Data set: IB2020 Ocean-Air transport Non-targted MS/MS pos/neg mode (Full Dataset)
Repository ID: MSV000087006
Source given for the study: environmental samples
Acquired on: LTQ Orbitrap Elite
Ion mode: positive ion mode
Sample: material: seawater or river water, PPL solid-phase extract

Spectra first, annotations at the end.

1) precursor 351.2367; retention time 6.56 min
89.0589 35 [C4H9O2+]
97.1005 39 [C7H13+]
107.0844 12 [C8H11+]
125.0952 100 [C8H13O+]
133.0852 24 [C6H13O3+]
169.1212 96 [C10H17O2+]
187.1316 15 [C10H19O3+]
227.1059 10
231.1001 13
231.1380 11
231.1590 13
245.1164 11
245.1513 17
255.1364 14
259.1292 12
269.1501 12
273.1090 12
273.1468 16
277.1007 11
287.1640 13
291.1208 10
291.1561 15
301.1422 14
305.1750 19
315.1578 20
319.1149 14
319.1527 15
333.1689 27
2) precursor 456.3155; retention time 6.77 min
83.0849 4 [C6H11+]
89.0590 46 [C4H9O2+]
97.1003 26 [C7H13+]
107.0695 2
107.0848 5 [C8H11+]
117.0903 3
125.0952 90 [C8H13O+]
133.0851 56 [C6H13O3+]
143.1057 10 [C8H15O2+]
151.0951 3
157.1213 35 [C9H17O2+]
169.1212 100 [C10H17O2+]
177.1112 15 [C8H17O4+]
185.1164 2
187.1316 14 [C10H19O3+]
201.1475 4 [C11H21O3+]
231.1576 18 [C12H23O4+]
275.1838 10
283.1739 7 [C12H27O7+]
319.2102 7
363.2354 4
407.2627 9 [C20H39O8+ (loss of CH7NO)]
439.2876 2
456.3190 6 [precursor]
3) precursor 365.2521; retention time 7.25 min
69.0692 5 [C5H9+]
81.0692 9 [C6H9+]
83.0482 3
89.0590 42 [C4H9O2+]
93.0691 6 [C7H9+]
95.0847 4 [C7H11+]
97.0640 6 [C6H9O+]
97.1004 5 [C7H13+]
107.0696 4
111.1160 8 [C8H15+]
121.1003 30 [C9H13+]
133.0851 26 [C6H13O3+]
139.1108 100 [C9H15O+]
146.9809 14
151.0956 4 [C6H15O4+]
157.1208 3
164.9917 3
171.1369 6 [C10H19O2+]
177.1111 5 [C8H17O4+]
183.1368 84 [C11H19O2+]
195.1215 11 [C8H19O5+]
201.1474 16 [C11H21O3+]
245.1732 13 [C13H25O4+]
247.0692 10
265.0795 28
289.1981 3
321.1417 3
333.2245 5 [C17H33O6+ (loss of CH4O)]

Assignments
1 (351.2367): C17H35O7+; most likely C17H34O7 as [M+H]+. No structure assigned. Estimated probability 0.98.
2 (456.3155): C21H46NO9+; most likely C21H42O9 as [M+NH4]+. No structure assigned. Estimated probability 1.00.
3 (365.2521): C18H37O7+; most likely C18H36O7 as [M+H]+. No structure assigned. Estimated probability 0.99.
